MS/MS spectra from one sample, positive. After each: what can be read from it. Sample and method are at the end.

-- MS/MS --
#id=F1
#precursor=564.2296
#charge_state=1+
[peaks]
163.0600 <1.000> [C6H11O5+]
145.0495 <0.929> [C6H9O4+]
127.0391 <0.790>
103.0393 <0.456> [C4H7O3+]
85.0289 <0.382> [C4H5O2+]
307.1022 <0.328> [C12H19O9+]
91.0547 <0.255> [C7H7+]
271.0813 <0.178> [C12H15O7+]
97.0288 <0.159> [C5H5O2+]
289.0925 <0.124> [C12H17O8+]
187.0600 <0.100> [C8H11O5+]
109.0288 <0.096> [C6H5O2+]
115.0389 <0.089> [C5H7O3+]
217.0862 <0.085> [C13H13O3+]
133.0493 <0.081> [C5H9O4+]
205.0706 <0.077> [C8H13O6+]
301.0912 <0.068> [C13H17O8+]
150.0761 <0.055> [C5H12NO4+]
397.1478 <0.051> [C19H25O9+]
99.0445 <0.047> [C5H7O2+]
241.0706 <0.045> [C11H13O6+]
235.0964 <0.044> [C13H15O4+]
177.0552 <0.038>
253.1068 <0.036>
223.0600 <0.035>
69.0342 <0.035>
259.0815 <0.035>
199.0751 <0.031>
Assignment: Likely formula C24H34O14 ([M+NH4]+, ion C24H38NO14+). (p = 0.99). RT = 270 s

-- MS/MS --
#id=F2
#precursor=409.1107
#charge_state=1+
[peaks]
409.1103 <1.000> [C17H22NaO10+ precursor]
233.0784 <0.121> [C11H14NaO4+]
275.0898 <0.016> [C13H16NaO5+]
288.1221 <0.013> [C13H20O7+•]
163.0003 <0.006> [C6H4NaO4+]
363.1031 <0.005>
Assignment: Ion formula C17H22NaO10+; adduct and structure open. (p = 0.98). RT = 268 s

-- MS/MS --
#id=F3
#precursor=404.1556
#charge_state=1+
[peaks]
193.0858 <1.000> [C11H13O3+]
91.0547 <0.365> [C7H7+]
211.0963 <0.329> [C11H15O4+]
137.0597 <0.131> [C8H9O2+]
141.0182 <0.072> [C6H5O4+]
Assignment: Likely formula C17H22O10 ([M+NH4]+, ion C17H26NO10+). Likely class: Organooxygen compounds. (p = 1.00). RT = 268 s.
Possible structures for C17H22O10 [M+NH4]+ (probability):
O=C(Cc1ccccc1)OCC(CO)OC1OC(C(=O)O)C(O)C(O)C1O (in silico) (0.07)
O=C(Cc1ccccc1)OCC(O)COC1OC(C(=O)O)C(O)C(O)C1O (in silico) (0.04)
none of these (0.89)

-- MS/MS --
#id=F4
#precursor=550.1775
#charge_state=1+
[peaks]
127.0391 <1.000>
207.0653 <0.750> [C11H11O4+]
109.0287 <0.642> [C6H5O2+]
145.0496 <0.336> [C6H9O4+]
85.0290 <0.306> [C4H5O2+]
249.0769 <0.269> [C13H13O5+]
105.0186 <0.254> [C3H5O4+]
231.0462 <0.246>
97.0288 <0.181> [C5H5O2+]
159.0288 <0.171> [C6H7O5+]
213.0392 <0.167> [C9H9O6+]
231.0665 <0.145> [C13H11O4+]
177.0549 <0.105> [C10H9O3+]
147.0289 <0.076> [C5H7O5+]
99.0446 <0.069> [C5H7O2+]
87.0083 <0.053> [C3H3O3+]
81.0341 <0.053> [C5H5O+]
103.0394 <0.050> [C4H7O3+]
69.0343 <0.044> [C4H5O+]
351.1071 <0.044> [C17H19O8+]
203.0704 <0.043> [C12H11O3+]
357.0820 <0.043> [C15H17O10+]
369.1176 <0.043> [C17H21O9+]
163.0604 <0.040>
353.0865 <0.038>
177.0407 <0.036>
73.0291 <0.033>
179.0699 <0.032>
175.0395 <0.031>
Assignment: Likely formula C22H28O15 ([M+NH4]+, ion C22H32NO15+). Likely class: Organooxygen compounds. (p = 0.99). RT = 247 s

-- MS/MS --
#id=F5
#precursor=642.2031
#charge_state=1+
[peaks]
151.0390 <1.000> [C8H7O3+]
295.0812 <0.139> [C14H15O7+]
169.0492 <0.105> [C8H9O4+]
313.0917 <0.099> [C14H17O8+]
Assignment: Likely formula C28H32O16 ([M+NH4]+, ion C28H36NO16+). (p = 0.98). RT = 259 s.
Possible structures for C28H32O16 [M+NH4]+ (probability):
COc1cc2ccc1OC1OC(COC(=O)c3ccc(c(OC)c3)OC3OC(COC2=O)C(O)C(O)C3O)C(O)C(O)C1O (0.37)
none of these (0.63)

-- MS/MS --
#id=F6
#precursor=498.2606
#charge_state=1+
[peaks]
498.2603 <1.000> [C27H36N3O6+ precursor]
234.1125 <0.564> [C13H16NO3+]
177.0546 <0.461> [C10H9O3+]
322.2124 <0.408> [C17H28N3O3+]
248.1286 <0.075> [C14H18NO3+]
305.1855 <0.075> [C17H25N2O3+]
197.1287 <0.058> [C10H17N2O2+]
169.0975 <0.057> [C8H13N2O2+]
268.1665 <0.053> [C13H22N3O3+]
282.1817 <0.043> [C14H24N3O3+]
399.2609 <0.036>
72.0814 <0.033> [C4H10N+]
70.0658 <0.033> [C4H8N+]
145.0289 <0.029> [C9H5O2+]
304.2024 <0.029> [C17H26N3O2+]
169.1340 <0.026> [C9H17N2O+]
353.2557 <0.026>
251.1403 <0.025> [C13H19N2O3+]
381.2509 <0.023>
328.2215 <0.020>
486.9310 <0.020>
172.1445 <0.020>
136.1519 <0.020>
86.0970 <0.019>
191.9552 <0.019>
207.0660 <0.019>
Assignment: Di-feruloyl-spermidine, COc1cc(C=CC(=O)NCCCCNCCCNC(=O)C=Cc2ccc(O)c(OC)c2)ccc1O or a close isomer (C27H35N3O6, [M+H]+). Likely class: Phenols. (p = 0.95). RT = 248 s.
Possible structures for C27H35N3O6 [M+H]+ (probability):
Di-feruloyl-spermidine, COc1cc(C=CC(=O)NCCCCNCCCNC(=O)C=Cc2ccc(O)c(OC)c2)ccc1O (0.40)
COc1cc(C=CC(=O)NCCCN(CCCCN)C(=O)C=Cc2ccc(O)c(OC)c2)ccc1O (0.14)
COc1cc(C=CC(=O)NCCCCN(CCCN)C(=O)C=Cc2ccc(O)c(OC)c2)ccc1O (0.10)
none of these (0.36)

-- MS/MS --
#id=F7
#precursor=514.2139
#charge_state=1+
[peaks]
127.0391 <1.000>
145.0495 <0.890> [C6H9O4+]
163.0600 <0.610> [C6H11O5+]
103.0393 <0.553> [C4H7O3+]
85.0290 <0.488> [C4H5O2+]
145.0857 <0.170> [C7H13O3+]
97.0288 <0.128> [C5H5O2+]
307.1025 <0.117> [C12H19O9+]
109.0287 <0.117> [C6H5O2+]
271.0809 <0.108> [C12H15O7+]
289.0916 <0.091> [C12H17O8+]
187.0598 <0.090> [C8H11O5+]
205.0712 <0.080> [C8H13O6+]
191.0902 <0.063>
120.0811 <0.059>
131.0701 <0.055> [C6H11O3+]
99.0444 <0.054> [C5H7O2+]
324.0941 <0.037>
108.0454 <0.034>
139.9053 <0.031>
303.8966 <0.030>
Assignment: Likely formula C20H32O14 ([M+NH4]+, ion C20H36NO14+). Likely class: Saccharolipids. (p = 0.99). RT = 253 s

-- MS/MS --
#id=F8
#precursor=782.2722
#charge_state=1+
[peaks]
177.0545 <1.000> [C10H9O3+]
339.1072 <0.542> [C16H19O8+]
127.0390 <0.254>
109.0285 <0.212> [C6H5O2+]
285.0768 <0.057> [C16H13O5+]
321.0967 <0.053> [C16H17O7+]
187.0595 <0.047> [C8H11O5+]
303.0865 <0.037>
99.0444 <0.035>
195.0652 <0.034>
259.0979 <0.034>
97.0289 <0.033>
145.0281 <0.033>
Assignment: Likely formula C32H44O21 ([M+NH4]+, ion C32H48NO21+). Likely class: Cinnamic acids and derivatives. (p = 0.99). RT = 246 s

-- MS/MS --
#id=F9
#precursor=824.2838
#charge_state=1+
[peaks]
177.0546 <1.000> [C10H9O3+]
339.1075 <0.486> [C16H19O8+]
127.0390 <0.354>
109.0286 <0.184> [C6H5O2+]
381.1180 <0.165> [C18H21O9+]
321.0959 <0.106> [C16H17O7+]
229.0705 <0.102> [C10H13O6+]
187.0607 <0.054> [C8H11O5+]
99.0447 <0.051> [C5H7O2+]
169.0503 <0.046> [C8H9O4+]
303.0876 <0.037>
501.1629 <0.035>
339.1459 <0.033>
207.0665 <0.033>
195.0658 <0.031>
285.0762 <0.030>
Assignment: Likely formula C34H46O22 ([M+NH4]+, ion C34H50NO22+). Likely class: Carboxylic acids and derivatives. (p = 0.91). RT = 274 s

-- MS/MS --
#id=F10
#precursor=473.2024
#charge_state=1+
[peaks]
207.1379 <1.000> [C13H19O2+]
149.0961 <0.375> [C10H13O+]
123.0806 <0.351> [C8H11O+]
95.0860 <0.346> [C7H11+]
189.1274 <0.299> [C13H17O+]
113.0600 <0.219> [C6H9O2+]
135.1167 <0.213> [C10H15+]
161.1325 <0.187> [C12H17+]
105.0187 <0.135> [C3H5O4+]
163.1119 <0.117> [C11H15O+]
85.0653 <0.106> [C5H9O+]
119.0859 <0.099> [C9H11+]
165.1275 <0.091> [C11H17O+]
445.1748 <0.087>
127.0393 <0.082>
85.0290 <0.079> [C4H5O2+]
151.1482 <0.071> [C11H19+]
147.1170 <0.069> [C11H15+]
179.1432 <0.063> [C12H19O+]
145.0497 <0.053> [C6H9O4+]
427.1631 <0.051>
137.0960 <0.043> [C9H13O+]
67.0550 <0.041> [C5H7+]
107.0858 <0.035>
121.1009 <0.032>
225.1482 <0.030>
Assignment: Likely formula C22H32O11 ([M+H]+, ion C22H33O11+). (p = 0.90). RT = 265 s

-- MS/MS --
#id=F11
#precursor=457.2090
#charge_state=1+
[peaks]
120.0810 <1.000> [C8H10N+]
223.1077 <0.683> [C11H15N2O3+]
457.2041 <0.416> [C23H29N4O6+ precursor]
207.1127 <0.294> [C11H15N2O2+]
235.1070 <0.281> [C12H15N2O3+]
217.0965 <0.140> [C12H13N2O2+]
86.0969 <0.122> [C5H12N+]
295.1529 <0.112>
229.1542 <0.093> [C11H21N2O3+]
364.1663 <0.088> [C21H22N3O3+ (loss of C2H7NO3)]
310.1385 <0.065> [C14H20N3O5+]
213.0855 <0.039>
433.5155 <0.037>
326.1732 <0.035>
228.8683 <0.034>
208.8279 <0.032>
250.0881 <0.032>
395.8983 <0.031>
Assignment: Likely formula C23H28N4O6 ([M+H]+, ion C23H29N4O6+). Likely class: Polypeptides. (p = 0.99). RT = 260 s.
Possible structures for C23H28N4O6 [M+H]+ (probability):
NC(Cc1ccccc1)C(=O)NC(CO)C(=O)NC(Cc1ccccc1)C(=O)NCC(=O)O (in silico) (0.20)
none of these (0.80)

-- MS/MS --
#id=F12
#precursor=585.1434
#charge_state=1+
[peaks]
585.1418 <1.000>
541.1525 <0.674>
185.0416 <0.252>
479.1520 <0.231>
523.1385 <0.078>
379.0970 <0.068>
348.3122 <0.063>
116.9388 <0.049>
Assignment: Unassigned. RT = 249 s

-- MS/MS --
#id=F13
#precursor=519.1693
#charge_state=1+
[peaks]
329.0841 <1.000> [C12H18NaO9+]
213.0732 <0.509> [C8H14NaO5+]
519.1681 <0.298> [C20H32NaO14+ precursor]
207.0650 <0.127> [C11H11O4+]
185.0418 <0.039>
267.0836 <0.036>
Assignment: Likely formula C20H32O14 ([M+Na]+, ion C20H32NaO14+). Likely class: Saccharolipids. (p = 0.97). RT = 253 s

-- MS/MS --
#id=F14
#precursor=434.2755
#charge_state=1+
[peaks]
209.1535 <1.000> [C13H21O2+]
227.1640 <0.915> [C13H23O3+]
191.1431 <0.580> [C13H19O+]
133.1014 <0.201> [C10H13+]
314.0744 <0.198>
398.0955 <0.192>
284.0633 <0.146>
173.1321 <0.128> [C13H17+]
416.1060 <0.124>
434.2738 <0.093> [C21H40NO8+ precursor]
165.1271 <0.086> [C11H17O+]
147.1169 <0.080> [C11H15+]
97.0648 <0.072> [C6H9O+]
246.0531 <0.072>
285.0026 <0.069>
245.0803 <0.067>
115.0756 <0.067> [C6H11O2+]
124.9831 <0.066>
137.0075 <0.065> [C3H5O6+]
79.0106 <0.063>
92.0248 <0.057>
121.1013 <0.057> [C9H13+]
64.9866 <0.055> [HO4+]
Assignment: Likely formula C21H36O8 ([M+NH4]+, ion C21H40NO8+). (p = 0.93). RT = 266 s

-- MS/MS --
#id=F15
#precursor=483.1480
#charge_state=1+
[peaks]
483.1467 <1.000> [C20H28NaO12+ precursor]
439.1574 <0.467> [C19H28NaO10+ (loss of CO2)]
235.0932 <0.132> [C11H16NaO4+]
397.1460 <0.104> [C17H26NaO9+ (loss of C3H2O3)]
217.0829 <0.085> [C11H14NaO3+]
271.0414 <0.056> [C9H12NaO8+]
234.0857 <0.044>
227.0534 <0.037> [C8H12NaO6+]
421.1464 <0.037> [C19H26NaO9+ (loss of CH2O3)]
431.8380 <0.027>
173.8577 <0.023>
114.8614 <0.020>
138.1398 <0.020>
155.1533 <0.019>
63.0194 <0.019>
111.1384 <0.018>
Assignment: Likely formula C20H28O12 ([M+Na]+, ion C20H28NaO12+). (p = 0.96). RT = 252 s.
Possible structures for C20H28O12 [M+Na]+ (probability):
COc1cc(CCCO)cc(OC)c1OC1OC(COC(=O)CC(=O)O)C(O)C(O)C1O (in silico) (0.15)
none of these (0.85)

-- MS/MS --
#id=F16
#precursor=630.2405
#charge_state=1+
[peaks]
209.0808 <1.000> [C11H13O4+]
207.0651 <0.161> [C11H11O4+]
177.0545 <0.157> [C10H9O3+]
223.0597 <0.153> [C11H11O5+]
181.0859 <0.148> [C10H13O3+]
149.0598 <0.105> [C9H9O2+]
193.0861 <0.084> [C11H13O3+]
205.0493 <0.061> [C11H9O4+]
153.0907 <0.046> [C9H13O2+]
385.1140 <0.045> [C17H21O10+]
93.0339 <0.039>
191.0700 <0.035>
125.0599 <0.035>
Assignment: Likely formula C28H36O15 ([M+NH4]+, ion C28H40NO15+). (p = 0.96). RT = 263 s

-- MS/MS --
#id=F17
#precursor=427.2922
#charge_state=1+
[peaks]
197.1284 <1.000> [C10H17N2O2+]
328.2230 <0.972> [C16H30N3O4+ (loss of C5H9NO)]
211.1441 <0.855> [C11H19N2O2+]
397.1831 <0.797>
427.2891 <0.688> [C21H39N4O5+ precursor]
183.1492 <0.660> [C10H19N2O+]
86.0970 <0.642> [C5H12N+]
169.1335 <0.471> [C9H17N2O+]
70.0658 <0.456> [C4H8N+]
310.2123 <0.306> [C16H28N3O3+]
231.1702 <0.242> [C11H23N2O3+]
72.0815 <0.126> [C4H10N+]
229.1553 <0.076> [C11H21N2O3+]
203.0528 <0.061>
328.1833 <0.047>
98.0606 <0.038>
126.0548 <0.032>
Assignment: Likely formula C21H38N4O5 ([M+H]+, ion C21H39N4O5+). (p = 0.95). RT = 245 s

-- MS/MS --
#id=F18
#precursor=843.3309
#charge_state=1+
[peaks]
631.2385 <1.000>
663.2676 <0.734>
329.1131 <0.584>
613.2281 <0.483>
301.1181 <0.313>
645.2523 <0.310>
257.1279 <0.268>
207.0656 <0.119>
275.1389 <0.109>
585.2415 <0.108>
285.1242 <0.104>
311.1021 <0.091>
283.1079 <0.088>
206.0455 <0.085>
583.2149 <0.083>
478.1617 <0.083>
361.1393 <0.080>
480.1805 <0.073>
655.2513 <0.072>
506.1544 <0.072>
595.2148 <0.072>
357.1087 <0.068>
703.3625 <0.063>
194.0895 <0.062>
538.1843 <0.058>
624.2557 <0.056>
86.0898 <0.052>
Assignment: Unassigned. RT = 268 s

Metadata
Sample origin: Ananas comosus
MS platform: Orbitrap Fusion
Material: leaf
Setting: botanical garden, adult live plants
Data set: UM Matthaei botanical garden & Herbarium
